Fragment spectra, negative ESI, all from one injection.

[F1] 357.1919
69.0344 4.5 (C4H5O-); 83.0502 5.4 (C5H7O-); 97.0658 4.7 (C6H9O-)
109.0659 6.1 (C7H9O-); 111.0813 6.0 (C7H11O-); 125.0607 5.2 (C7H9O2-)
127.0763 7.9 (C7H11O2-); 136.0163 4.9 (C7H4O3-•); 139.0761 12.4 (C8H11O2-)
151.0400 5.2 (C8H7O3-); 165.0918 5.5 (C10H13O2- (loss of C8H16O5)); 203.0924 11.8 (C9H15O5- (loss of C9H14O2))
203.1084 4.6; 215.0923 5.9 (C10H15O5- (loss of C8H14O2)); 221.1181 5.4 (C13H17O3- (loss of C5H12O4))
241.1089 7.9 (C12H17O5- (loss of C6H12O2)); 249.1121 9.4; 267.1235 9.7 (C14H19O5- (loss of C4H10O2))
285.1345 5.8 (C14H21O6- (loss of C4H8O)); 321.1702 8.5 (C18H25O5- (loss of 2 H2O)); 339.1805 6.7
357.1920 100.0 (precursor)
Result: Likely formula C18H30O7 ([M-H]-, ion C18H29O7-). (p = 0.97). Collision energy 27.5.

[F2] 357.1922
59.0138 100.0 (C2H3O2-)
Result: Likely formula C18H30O7 ([M-H]-, ion C18H29O7-). (p = 0.97). Collision energy 27.5.

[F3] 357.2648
59.0138 8.1 (C2H3O2-); 86.0240 3.4; 94.9805 7.4
99.0817 9.7 (C6H11O-); 211.1706 4.2 (C13H23O2- (loss of C7H14O3)); 239.1661 37.8 (C14H23O3- (loss of C6H14O2))
257.1767 7.8 (C14H25O4- (loss of C6H12O)); 310.2513 4.1; 357.2649 100.0 (precursor)
Result: The ion is C20H37O5-. Class: Fatty Acyls. (p = 1.00). Collision energy 27.5.

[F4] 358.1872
59.0138 17.7 (C2H3O2-); 96.0816 8.4 (C6H10N-); 97.0655 5.2 (C6H9O-)
101.0244 74.9 (C4H5O3-); 102.9857 4.1; 113.0971 21.7 (C7H13O-)
115.0763 33.0 (C6H11O2-); 128.1076 6.7 (C7H14NO-); 130.0872 46.1 (C6H12NO2-)
136.1131 61.4 (C9H14N-); 140.1080 76.3 (C8H14NO-); 153.0920 8.0 (C9H13O2-)
154.0953 5.8; 172.0977 4.2 (C8H14NO3- (loss of C9H14O4)); 180.1032 4.9 (C10H14NO2- (loss of C7H14O5))
191.1442 4.8 (C13H19O- (loss of C4H9NO6)); 192.1400 4.0 (C12H18NO- (loss of C5H10O6)); 296.1860 34.7
328.1770 5.6 (C16H26NO6- (loss of CH2O)); 334.9194 4.0; 340.1773 31.7 (C17H26NO6- (loss of H2O))
358.1886 100.0 (precursor)
Result: Likely formula C17H29NO7 ([M-H]-, ion C17H28NO7-). (p = 0.93). Collision energy 27.5.

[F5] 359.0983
123.0088 18.2; 138.0321 75.0 (C7H6O3-•); 153.0556 33.2 (C8H9O3-)
166.9985 5.8; 182.0220 69.4 (C8H6O5-•); 197.0454 100.0 (C9H9O5- (loss of C6H10O5))
359.0987 9.6 (precursor)
Result: Likely formula C15H20O10 ([M-H]-, ion C15H19O10-). Class: Tannins. (p = 0.99). Collision energy 27.5.

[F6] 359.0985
123.0086 16.4; 138.0322 74.9 (C7H6O3-•); 153.0556 29.9 (C8H9O3-)
166.9984 6.7; 182.0221 70.1 (C8H6O5-•); 197.0455 100.0 (C9H9O5- (loss of C6H10O5))
359.0991 9.1 (precursor)
Result: Likely formula C15H20O10 ([M-H]-, ion C15H19O10-). (p = 0.99). Collision energy 27.5.

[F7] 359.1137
59.0138 26.8 (C2H3O2-); 89.0340 4.1; 134.0369 38.3 (C8H6O2-•)
149.0603 45.2 (C9H9O2-); 160.0167 18.2; 162.0313 5.1
175.0398 5.8 (C10H7O3- (loss of C9H12O4)); 177.0198 30.4 (C9H5O4- (loss of C10H14O3)); 178.0269 5.9 (C9H6O4-•)
192.0424 10.6 (C10H8O4-•); 283.1699 27.7; 298.0486 17.2 (C16H10O6-•)
299.0914 7.9; 312.0664 6.1; 313.0720 55.1 (C17H13O6- (loss of C2H6O))
314.0429 10.8; 327.0894 6.0; 329.0665 25.7 (C17H13O7- (loss of C2H6))
359.1136 100.0 (precursor)
Result: The ion is C19H19O7-. (p = 1.00). Collision energy 27.5.

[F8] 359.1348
59.0138 60.0 (C2H3O2-); 71.0137 5.3 (C3H3O2-); 75.0085 4.6 (C2H3O3-)
85.0295 17.9 (C4H5O2-); 97.0294 21.6 (C5H5O2-); 101.0244 5.5 (C4H5O3-)
109.0656 14.2 (C7H9O-); 133.1022 34.4 (C10H13-); 135.0813 4.0 (C9H11O-)
151.1126 3.9; 153.0920 100.0 (C9H13O2-); 167.1073 19.4 (C10H15O2- (loss of C6H8O7))
187.1246 3.7; 195.1024 11.3 (C11H15O3- (loss of C5H8O6)); 197.0820 52.7 (C10H13O4- (loss of C6H10O5))
201.9252 3.2; 269.1035 14.4 (C13H17O6- (loss of C3H6O3)); 285.1603 16.2
299.1142 33.4 (C14H19O7- (loss of C2H4O2)); 299.1767 60.6; 317.1968 14.8
359.1361 17.6 (precursor)
Result: The ion is C16H23O9-. (p = 1.00). Collision energy 27.5.

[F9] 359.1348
59.0138 78.0 (C2H3O2-); 71.0137 9.2 (C3H3O2-); 83.0502 9.3 (C5H7O-)
85.0293 14.0 (C4H5O2-); 97.0294 23.3 (C5H5O2-); 101.0242 8.5 (C4H5O3-)
109.0656 14.6 (C7H9O-); 127.0762 8.0 (C7H11O2-); 133.1022 37.1 (C10H13-)
139.0761 9.8 (C8H11O2-); 149.0970 12.4 (C10H13O-); 153.0920 100.0 (C9H13O2-)
167.1078 26.8 (C10H15O2- (loss of C6H8O7)); 173.0818 34.5 (C8H13O4- (loss of C8H10O5)); 195.1030 10.0 (C11H15O3- (loss of C5H8O6))
197.0818 52.5 (C10H13O4- (loss of C6H10O5)); 203.0922 9.9 (C9H15O5- (loss of C7H8O4)); 269.1024 8.3
285.1609 16.7; 299.1151 32.8 (C14H19O7- (loss of C2H4O2)); 299.1764 68.3
359.1370 13.7 (precursor)
Result: The ion is C16H23O9-. (p = 1.00). Collision energy 27.5.

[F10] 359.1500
148.0528 16.8 (C9H8O2-•); 160.0526 32.8 (C10H8O2-•); 161.0605 24.3 (C10H9O2- (loss of C10H14O4))
162.0689 5.2; 172.0529 94.8 (C11H8O2-•); 174.0322 6.1
175.0757 21.1; 178.0632 22.9 (C10H10O3-•); 187.0765 90.6 (C12H11O2- (loss of C8H12O4))
190.0636 49.0 (C11H10O3-•); 191.0717 22.1 (C11H11O3- (loss of C9H12O3)); 205.0867 18.8 (C12H13O3- (loss of C8H10O3))
207.0654 4.6; 210.0530 5.9; 293.0818 12.4 (C18H13O4- (loss of C2H10O2))
296.1057 6.6; 308.1053 5.5; 311.1294 11.8 (C19H19O4- (loss of CH4O2))
329.1397 32.6 (C19H21O5- (loss of CH2O)); 341.1399 82.1 (C20H21O5- (loss of H2O)); 341.1802 4.8
359.1500 100.0 (precursor)
Result: The ion is C20H23O6-. (p = 1.00). Collision energy 27.5.

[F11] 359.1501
59.0137 4.4 (C2H3O2-); 135.0452 9.9 (C8H7O2-); 150.0325 4.3
179.0714 30.6 (C10H11O3- (loss of C10H12O3)); 180.0791 100.0 (C10H12O3-•); 182.0590 3.1
194.0946 5.6; 195.1021 10.8 (C11H15O3- (loss of C9H8O3)); 208.0742 31.6 (C11H12O4-•)
223.0974 85.7 (C12H15O4- (loss of C8H8O2)); 269.0821 6.0 (C16H13O4- (loss of C4H10O2)); 299.0921 10.7 (C17H15O5- (loss of C3H8O))
311.0927 12.5 (C18H15O5- (loss of C2H8O)); 314.1161 10.6 (C18H18O5-•); 317.1962 14.2
326.1161 4.5; 329.1398 10.1 (C19H21O5- (loss of CH2O)); 341.1384 10.1
359.1499 54.7 (precursor)
Result: The ion is C20H23O6-. (p = 1.00). Collision energy 27.5.

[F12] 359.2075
59.0138 7.6 (C2H3O2-); 69.8836 3.1; 85.0295 13.4 (C4H5O2-)
121.0293 14.2 (C7H5O2-); 213.1500 4.8 (C12H21O3- (loss of C6H10O4)); 231.0294 3.3
237.1862 83.6 (C15H25O2- (loss of C3H6O5)); 253.1811 6.6 (C15H25O3- (loss of C3H6O4)); 255.1972 12.1 (C15H27O3- (loss of C3H4O4))
271.1921 31.5 (C15H27O4- (loss of C3H4O3)); 281.1758 28.3 (C16H25O4- (loss of C2H6O3)); 291.7971 3.4
299.1862 100.0 (C16H27O5- (loss of C2H4O2)); 317.1972 54.8 (C16H29O6- (loss of C2H2O)); 359.2081 53.5 (precursor)
Result: The ion is C18H31O7-. (p = 1.00). Collision energy 27.5.

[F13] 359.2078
69.0346 2.1 (C4H5O-); 83.0502 6.6 (C5H7O-); 85.0659 6.1 (C5H9O-)
95.0499 8.4 (C6H7O-); 97.0659 2.0; 101.0608 4.7 (C5H9O2-)
106.0423 2.5; 109.0657 7.4 (C7H9O-); 111.0816 8.3 (C7H11O-)
127.0762 7.9 (C7H11O2-); 139.0764 4.6 (C8H11O2-); 149.0968 14.7 (C10H13O-)
172.0531 12.9 (C11H8O2-•); 173.0818 51.8 (C8H13O4- (loss of C10H18O3)); 175.0764 2.2 (C11H11O2- (loss of C7H20O5))
187.0763 11.4 (C12H11O2- (loss of C6H20O5)); 190.0637 6.4 (C11H10O3-•); 205.0865 2.3
251.1291 2.8; 287.1498 2.7 (C14H23O6- (loss of C4H8O)); 341.1400 10.4
359.2076 100.0 (precursor)
Result: Likely formula C18H32O7 ([M-H]-, ion C18H31O7-). (p = 0.94). Collision energy 27.5.

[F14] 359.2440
59.0138 100.0 (C2H3O2-); 96.9267 5.5; 130.9582 4.8
187.8062 5.3; 217.0013 5.5; 293.0498 5.7
354.8850 4.8
Result: The ion is C19H35O6-. (p = 0.95). Collision energy 27.5.

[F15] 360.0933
59.0138 5.8 (C2H3O2-); 136.0403 100.0 (C7H6NO2-); 180.0302 48.2 (C8H6NO4- (loss of C6H12O6))
Result: Likely formula C14H19NO10 ([M-H]-, ion C14H18NO10-). (p = 0.80). Collision energy 27.5.

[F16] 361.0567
156.0572 5.1; 172.0529 8.2; 183.0450 5.6 (C12H7O2- (loss of C5H6O7))
184.0526 37.3 (C12H8O2-•); 186.0682 6.7; 196.0540 3.3
199.0397 7.4 (C12H7O3- (loss of C5H6O6)); 200.0480 32.4 (C12H8O3-•); 211.0399 9.0 (C13H7O3- (loss of C4H6O6))
214.0635 7.4; 228.0430 53.2 (C13H8O4-•); 243.0662 6.2 (C14H11O4- (loss of C3H2O5))
272.0323 44.2 (C14H8O6-•); 287.0560 100.0 (C15H11O6- (loss of C2H2O3)); 317.0666 8.9 (C16H13O7- (loss of CO2))
Result: Likely formula C17H14O9 ([M-H]-, ion C17H13O9-). (p = 0.91). Collision energy 27.5.

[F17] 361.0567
59.0139 17.6 (C2H3O2-); 71.0136 7.9 (C3H3O2-); 72.9931 3.8
87.0086 3.7; 89.0243 7.3 (C3H5O3-); 137.0970 3.8
156.0576 8.0; 172.0521 8.7; 184.0529 41.3 (C12H8O2-•)
186.0683 3.6; 197.0605 3.5; 199.0399 3.9
200.0483 28.4 (C12H8O3-•); 211.0395 3.9; 214.0636 4.5
228.0428 43.8 (C13H8O4-•); 240.0425 3.4; 243.0661 8.5 (C14H11O4- (loss of C3H2O5))
255.1131 7.3; 272.0324 54.7 (C14H8O6-•); 287.0563 100.0 (C15H11O6- (loss of C2H2O3))
317.0669 10.8 (C16H13O7- (loss of CO2))
Result: Likely formula C17H14O9 ([M-H]-, ion C17H13O9-). (p = 0.91). Collision energy 27.5.

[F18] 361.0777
140.0113 13.4 (C6H4O4-•); 155.0349 18.4 (C7H7O4-); 164.9828 15.3
180.0059 14.8; 182.9933 74.1; 198.0169 83.5 (C8H6O6-•)
199.0260 4.0 (C8H7O6- (loss of C6H10O5)); 343.0669 6.6 (C14H15O10- (loss of H2O)); 361.0777 100.0 (precursor)
Result: Likely formula C14H18O11 ([M-H]-, ion C14H17O11-). (p = 0.99). Collision energy 27.5.

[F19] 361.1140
59.0138 37.7 (C2H3O2-); 71.0136 9.5 (C3H3O2-); 85.0294 3.2 (C4H5O2-)
101.0243 6.4 (C4H5O3-); 123.0086 54.5; 124.0163 8.4
138.0322 100.0 (C7H6O3-•); 139.0403 25.0 (C7H7O3-); 161.0451 14.9 (C6H9O5-)
181.0505 5.9; 301.0929 46.6 (C13H17O8- (loss of C2H4O2))
Result: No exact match. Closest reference: 2-(3-hydroxy-5-methoxyphenoxy)-6-(hydroxymethyl)oxane-3,4,5-triol, COc1cc(O)cc(OC2OC(CO)C(O)C(O)C2O)c1 ([M+HCOO]- 347.0984), shifted by +14.0157 (+CH2). Likely C14H20O8, observed as [M+HCOO]-. The scaffold is a hypothesis. Collision energy 27.5.

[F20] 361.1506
59.0138 75.6 (C2H3O2-); 71.0137 33.7 (C3H3O2-); 73.0294 28.4 (C3H5O2-)
81.0708 14.0 (C6H9-); 83.0505 3.0; 85.0293 5.7 (C4H5O2-)
85.0596 3.4; 89.0242 39.4 (C3H5O3-); 95.0499 4.0 (C6H7O-)
101.0245 27.2 (C4H5O3-); 113.0243 14.5 (C5H5O3-); 113.0603 5.4 (C6H9O2-)
119.0348 4.7 (C4H7O4-); 125.0607 22.1 (C7H9O2-); 137.0967 14.7 (C9H13O-)
155.0165 4.4; 161.0456 6.9 (C6H9O5-); 361.1500 100.0 (precursor)
Result: Likely formula C16H26O9 ([M-H]-, ion C16H25O9-). (p = 0.94). Collision energy 27.5.

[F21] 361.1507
50.9382 3.3; 59.0137 89.8 (C2H3O2-); 71.0137 30.7 (C3H3O2-)
72.9932 5.0 (C2HO3-); 73.0293 6.2 (C3H5O2-); 79.0553 9.0 (C6H7-)
85.0294 7.3 (C4H5O2-); 89.0243 51.6 (C3H5O3-); 101.0241 27.9 (C4H5O3-)
107.0874 4.3 (C8H11-); 113.0242 24.2 (C5H5O3-); 119.0348 8.8 (C4H7O4-)
119.0501 28.4 (C8H7O-); 119.0865 72.1 (C9H11-); 125.0606 3.8 (C7H9O2-)
137.0975 6.2 (C9H13O-); 163.0404 15.7 (C9H7O3- (loss of C7H18O6)); 271.6960 3.4
301.1978 3.7; 317.1237 4.1 (C14H21O8- (loss of C2H4O)); 325.0924 7.9
361.1505 100.0 (precursor)
Result: Likely formula C16H26O9 ([M-H]-, ion C16H25O9-). (p = 0.95). Collision energy 27.5.

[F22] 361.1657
59.0136 3.4 (C2H3O2-); 109.0658 11.0 (C7H9O-); 111.0811 9.5 (C7H11O-)
122.0372 9.9 (C7H6O2-•); 139.0766 22.1 (C8H11O2-); 161.0607 7.5 (C10H9O2-)
163.0398 8.9 (C9H7O3- (loss of C11H18O3)); 173.0814 11.8 (C8H13O4- (loss of C12H12O2)); 180.0791 69.4 (C10H12O3-•)
182.0587 4.7; 192.0790 11.2 (C11H12O3-•); 194.0581 13.2 (C10H10O4-•)
195.0656 6.9; 212.0692 12.2 (C10H12O5-•); 226.0843 4.5
272.0327 4.5; 287.0566 14.4; 313.1081 11.2 (C18H17O5- (loss of C2H8O))
328.1304 20.7; 331.1544 19.5; 343.1537 4.9
361.1656 100.0 (precursor)
Result: The ion is C20H25O6-. (p = 1.00). Collision energy 27.5.

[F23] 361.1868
59.0138 100.0 (C2H3O2-); 71.0137 5.8 (C3H3O2-); 73.0293 11.6 (C3H5O2-)
85.0293 4.5 (C4H5O2-); 89.0241 5.1 (C3H5O3-); 101.0243 6.9 (C4H5O3-)
113.0243 4.4 (C5H5O3-); 171.1022 3.2; 301.2023 6.2
319.2111 6.8
Result: The ion is C17H29O8-. (p = 0.99). Collision energy 27.5.

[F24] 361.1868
59.0138 100.0 (C2H3O2-); 71.0137 6.2 (C3H3O2-); 73.0293 12.4 (C3H5O2-)
85.0293 9.7 (C4H5O2-); 101.0244 9.0 (C4H5O3-); 113.0242 4.8 (C5H5O3-)
273.2065 8.8; 301.2020 80.5; 319.2126 44.4
Result: The ion is C17H29O8-. (p = 0.99). Collision energy 27.5.

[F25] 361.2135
59.0138 100.0 (C2H3O2-); 301.1920 17.1 (C18H25N2O2- (loss of C2H4O2)); 361.2139 12.3 (precursor)
Result: The ion is C20H29N2O4-. (p = 0.97). Collision energy 27.5.

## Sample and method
Study organism: Selaginella moellendorffii
Acquired on: Q Exactive
Data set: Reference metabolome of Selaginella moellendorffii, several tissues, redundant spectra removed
